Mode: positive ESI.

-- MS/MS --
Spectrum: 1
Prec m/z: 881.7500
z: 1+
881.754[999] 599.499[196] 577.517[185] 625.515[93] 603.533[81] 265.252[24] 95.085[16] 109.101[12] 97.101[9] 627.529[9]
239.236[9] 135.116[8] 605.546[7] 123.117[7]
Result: C55H102NaO6+; most likely C55H102O6 as [M+Na]+. No structure assigned. Likely class: Glycerolipids. Confidence 0.93. RT 4295 s.
Peak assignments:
  881.754 C55H102NaO6+ precursor
  627.529 C39H72NaO4+
  625.515 C39H70NaO4+
  265.252 C18H33O+
  239.236 C16H31O+
  135.116 C10H15+
  109.101 C8H13+
  97.101 C7H13+
  95.085 C7H11+

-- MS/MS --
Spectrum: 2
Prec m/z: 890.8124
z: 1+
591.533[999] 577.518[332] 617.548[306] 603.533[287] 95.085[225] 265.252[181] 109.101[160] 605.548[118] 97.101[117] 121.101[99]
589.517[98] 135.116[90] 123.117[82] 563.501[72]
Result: triacylglycerol; TG 53:2; C56H104O6; [M+NH4]+. RT 4311 s.
Peak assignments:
  617.548 C40H73O4+
  605.548 C39H73O4+
  603.533 C39H71O4+
  591.533 C38H71O4+
  589.517 C38H69O4+
  577.518 C37H69O4+
  563.501 C36H67O4+
  265.252 C18H33O+
  135.116 C10H15+
  123.117 C9H15+
  121.101 C9H13+
  109.101 C8H13+
  97.101 C7H13+
  95.085 C7H11+

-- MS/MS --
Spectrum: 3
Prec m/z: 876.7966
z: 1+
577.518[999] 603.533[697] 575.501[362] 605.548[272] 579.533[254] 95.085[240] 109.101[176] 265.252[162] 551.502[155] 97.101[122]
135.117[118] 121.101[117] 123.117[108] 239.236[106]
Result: Level 3: TG 52:2 | C55H102O6 | [M+NH4]+. RT 4309 s.
Peak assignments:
  605.548 C39H73O4+
  603.533 C39H71O4+
  579.533 C37H71O4+
  577.518 C37H69O4+
  575.501 C37H67O4+
  551.502 C35H67O4+
  265.252 C18H33O+
  239.236 C16H31O+
  135.117 C10H15+
  123.117 C9H15+
  121.101 C9H13+
  109.101 C8H13+
  97.101 C7H13+
  95.085 C7H11+

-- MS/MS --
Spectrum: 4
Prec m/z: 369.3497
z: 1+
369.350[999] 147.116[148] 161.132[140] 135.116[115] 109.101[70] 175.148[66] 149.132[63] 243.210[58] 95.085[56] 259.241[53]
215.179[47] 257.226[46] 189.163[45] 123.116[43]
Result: Ion formula C27H45+; adduct and structure open. Likely class: Steroids and steroid derivatives. Confidence 1.00. RT 4394 s.
Peak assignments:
  369.350 C27H45+ precursor
  259.241 C19H31+
  257.226 C19H29+
  243.210 C18H27+
  215.179 C16H23+
  189.163 C14H21+
  175.148 C13H19+
  161.132 C12H17+
  149.132 C11H17+
  147.116 C11H15+
  135.116 C10H15+
  123.116 C9H15+
  109.101 C8H13+
  95.085 C7H11+

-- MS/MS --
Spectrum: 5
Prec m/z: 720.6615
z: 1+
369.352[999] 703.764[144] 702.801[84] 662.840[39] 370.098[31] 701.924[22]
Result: Fragments are those of a cholesteryl ester. Mass fits CE 22:3, C49H82O2, as [M+NH4]+. The chain is known only by its carbons and double bonds. RT 4421 s.
Peak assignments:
  369.352 C27H45+

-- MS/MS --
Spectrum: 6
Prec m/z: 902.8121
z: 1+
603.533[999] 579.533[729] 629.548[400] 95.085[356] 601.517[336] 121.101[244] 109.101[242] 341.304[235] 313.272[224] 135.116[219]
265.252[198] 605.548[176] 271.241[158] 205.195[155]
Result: Level 3: TG 54:3 | C57H104O6 | [M+NH4]+. RT 4319 s.
Peak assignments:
  629.548 C41H73O4+
  605.548 C39H73O4+
  603.533 C39H71O4+
  601.517 C39H69O4+
  579.533 C37H71O4+
  341.304 C21H41O3+
  313.272 C19H37O3+
  271.241 C20H31+
  265.252 C18H33O+
  205.195 C15H25+
  135.116 C10H15+
  121.101 C9H13+
  109.101 C8H13+
  95.085 C7H11+

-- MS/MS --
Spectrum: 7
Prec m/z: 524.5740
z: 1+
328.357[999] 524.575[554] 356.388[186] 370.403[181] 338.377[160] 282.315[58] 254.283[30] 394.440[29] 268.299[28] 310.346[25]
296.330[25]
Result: Ion formula C35H74NO+; adduct and structure open. Likely class: Organonitrogen compounds. Confidence 0.98. RT 4357 s.
Peak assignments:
  524.575 C35H74NO+ precursor
  370.403 C24H52NO+
  356.388 C23H50NO+
  338.377 C23H48N+
  328.357 C21H46NO+
  282.315 C19H40N+

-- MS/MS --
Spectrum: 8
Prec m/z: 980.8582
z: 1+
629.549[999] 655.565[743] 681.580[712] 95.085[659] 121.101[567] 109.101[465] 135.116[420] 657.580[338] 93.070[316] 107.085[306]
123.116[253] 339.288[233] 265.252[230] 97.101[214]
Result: Lipid: TG 60:6 (C63H110O6, [M+NH4]+). RT 4325 s.
Peak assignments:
  681.580 C45H77O4+
  657.580 C43H77O4+
  655.565 C43H75O4+
  629.549 C41H73O4+
  339.288 C21H39O3+
  265.252 C18H33O+
  135.116 C10H15+
  123.116 C9H15+
  121.101 C9H13+
  109.101 C8H13+
  107.085 C8H11+
  97.101 C7H13+
  95.085 C7H11+
  93.070 C7H9+

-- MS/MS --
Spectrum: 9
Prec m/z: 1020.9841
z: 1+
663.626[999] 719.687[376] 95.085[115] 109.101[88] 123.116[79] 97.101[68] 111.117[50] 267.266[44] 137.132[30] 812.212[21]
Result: Level 3: TG 62:0 | C65H126O6 | [M+NH4]+. RT 4535 s.
Peak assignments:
  719.687 C47H91O4+
  663.626 C43H83O4+
  123.116 C9H15+
  111.117 C8H15+
  109.101 C8H13+
  97.101 C7H13+
  95.085 C7H11+

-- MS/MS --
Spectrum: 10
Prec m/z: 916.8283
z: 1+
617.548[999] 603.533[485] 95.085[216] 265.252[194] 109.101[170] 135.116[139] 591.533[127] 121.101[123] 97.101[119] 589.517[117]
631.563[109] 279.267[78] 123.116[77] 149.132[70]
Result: Level 3: TG 55:3 | C58H106O6 | [M+NH4]+. RT 4317 s.
Peak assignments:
  631.563 C41H75O4+
  617.548 C40H73O4+
  603.533 C39H71O4+
  591.533 C38H71O4+
  589.517 C38H69O4+
  279.267 C19H35O+
  265.252 C18H33O+
  149.132 C11H17+
  135.116 C10H15+
  123.116 C9H15+
  121.101 C9H13+
  109.101 C8H13+
  97.101 C7H13+
  95.085 C7H11+

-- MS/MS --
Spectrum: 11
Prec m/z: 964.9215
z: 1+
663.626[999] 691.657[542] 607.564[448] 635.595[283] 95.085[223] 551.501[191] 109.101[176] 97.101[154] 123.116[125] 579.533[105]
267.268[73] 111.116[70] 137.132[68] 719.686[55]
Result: triacylglycerol; TG 58:0; C61H118O6; [M+NH4]+. RT 4472 s.
Peak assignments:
  719.686 C47H91O4+
  691.657 C45H87O4+
  663.626 C43H83O4+
  635.595 C41H79O4+
  607.564 C39H75O4+
  579.533 C37H71O4+
  551.501 C35H67O4+
  267.268 C18H35O+
  137.132 C10H17+
  123.116 C9H15+
  111.116 C8H15+
  109.101 C8H13+
  97.101 C7H13+
  95.085 C7H11+

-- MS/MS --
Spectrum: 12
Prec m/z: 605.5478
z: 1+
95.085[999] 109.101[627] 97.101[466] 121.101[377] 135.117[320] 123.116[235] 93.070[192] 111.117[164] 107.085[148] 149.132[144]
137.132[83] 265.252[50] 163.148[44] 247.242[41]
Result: Ion formula C39H73O4+; adduct and structure open. Likely class: Glycerolipids. Confidence 1.00. RT 4338 s.
Peak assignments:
  265.252 C18H33O+
  247.242 C18H31+
  163.148 C12H19+
  149.132 C11H17+
  137.132 C10H17+
  135.117 C10H15+
  123.116 C9H15+
  121.101 C9H13+
  111.117 C8H15+
  109.101 C8H13+
  107.085 C8H11+
  97.101 C7H13+
  95.085 C7H11+
  93.070 C7H9+

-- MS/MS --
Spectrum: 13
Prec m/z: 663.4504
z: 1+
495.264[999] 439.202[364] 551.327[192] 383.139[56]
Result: C42H63O4P, seen as [M+H]+. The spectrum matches Tris(2,4-di-tert-butylphenyl)phosphate, CC(C)(C)c1cc(C(C)(C)C)ccc1OP(=O)(Oc1ccc(C(C)(C)C)cc1C(C)(C)C)Oc1ccc(C(C)(C)C)cc1C(C)(C)C (MSI level 2). RT 5146 s.
Peak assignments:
  551.327 C34H48O4P+
  495.264 C30H40O4P+
  439.202 C26H32O4P+
  383.139 C22H24O4P+

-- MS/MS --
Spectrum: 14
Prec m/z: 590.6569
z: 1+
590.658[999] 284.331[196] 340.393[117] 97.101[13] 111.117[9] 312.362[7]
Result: Ion formula C41H84N+; adduct and structure open. Confidence 0.94. RT 4570 s.
Peak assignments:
  590.658 C41H84N+ precursor
  340.393 C23H50N+
  284.331 C19H42N+
  111.117 C8H15+
  97.101 C7H13+
Structure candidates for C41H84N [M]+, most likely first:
  [(Z)-docos-13-enyl]-heptadecyl-dimethylazanium, CCCCCCCCC=CCCCCCCCCCCCC[N+](C)(C)CCCCCCCCCCCCCCCCC 0.20
  none of these 0.80

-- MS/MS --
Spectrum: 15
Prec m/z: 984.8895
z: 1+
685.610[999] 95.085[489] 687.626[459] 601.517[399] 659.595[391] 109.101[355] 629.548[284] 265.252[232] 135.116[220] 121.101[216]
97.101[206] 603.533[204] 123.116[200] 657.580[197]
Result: [M+NH4]+ of TG 60:4, C63H114O6 (rule-based lipid annotation). RT 4377 s.
Peak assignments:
  687.626 C45H83O4+
  685.610 C45H81O4+
  659.595 C43H79O4+
  657.580 C43H77O4+
  629.548 C41H73O4+
  603.533 C39H71O4+
  601.517 C39H69O4+
  265.252 C18H33O+
  135.116 C10H15+
  123.116 C9H15+
  121.101 C9H13+
  109.101 C8H13+
  97.101 C7H13+
  95.085 C7H11+

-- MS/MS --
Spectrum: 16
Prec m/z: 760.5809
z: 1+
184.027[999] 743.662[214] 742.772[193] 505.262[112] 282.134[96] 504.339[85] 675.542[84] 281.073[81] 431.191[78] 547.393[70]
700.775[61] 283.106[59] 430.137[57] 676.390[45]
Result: Ion formula C42H83NO8P+; adduct and structure open. Likely class: Glycerophospholipids. Confidence 0.98. RT 5279 s.
Peak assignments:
  282.134 C14H20NO5+
  184.027 C8H9O3P+•

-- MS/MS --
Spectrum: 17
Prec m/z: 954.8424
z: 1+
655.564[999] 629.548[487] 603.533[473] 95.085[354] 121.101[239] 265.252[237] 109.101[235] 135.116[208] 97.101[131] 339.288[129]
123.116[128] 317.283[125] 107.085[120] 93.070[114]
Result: Level 3: TG 58:5 | C61H108O6 | [M+NH4]+. RT 4306 s.
Peak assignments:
  655.564 C43H75O4+
  629.548 C41H73O4+
  603.533 C39H71O4+
  339.288 C21H39O3+
  317.283 C22H37O+
  265.252 C18H33O+
  135.116 C10H15+
  123.116 C9H15+
  121.101 C9H13+
  109.101 C8H13+
  107.085 C8H11+
  97.101 C7H13+
  95.085 C7H11+
  93.070 C7H9+

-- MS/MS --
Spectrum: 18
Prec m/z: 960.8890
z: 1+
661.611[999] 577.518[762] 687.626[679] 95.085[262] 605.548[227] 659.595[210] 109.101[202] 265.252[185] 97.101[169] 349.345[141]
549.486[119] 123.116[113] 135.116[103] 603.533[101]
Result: Level 3: TG 58:2 | C61H114O6 | [M+NH4]+. RT 4401 s.
Peak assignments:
  687.626 C45H83O4+
  661.611 C43H81O4+
  659.595 C43H79O4+
  605.548 C39H73O4+
  603.533 C39H71O4+
  577.518 C37H69O4+
  549.486 C35H65O4+
  349.345 C24H45O+
  265.252 C18H33O+
  135.116 C10H15+
  123.116 C9H15+
  109.101 C8H13+
  97.101 C7H13+
  95.085 C7H11+

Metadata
Source: Homo sapiens
MS platform: LTQ Orbitrap Velos
Preparation in this study: MPLEx chloroform/methanol extraction; lipid (organic) phase analysed by LC-MS/MS on LTQ Orbitrap Velos, positive mode, HSS T3 column.
Treatment: mock infection
Material: primary human airway epithelial cells
Method: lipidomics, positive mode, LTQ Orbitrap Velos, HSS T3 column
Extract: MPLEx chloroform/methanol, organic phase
Time: 12 h
Data set: Primary human airway epithelial cells lipidome response to an icMERS coronavirus
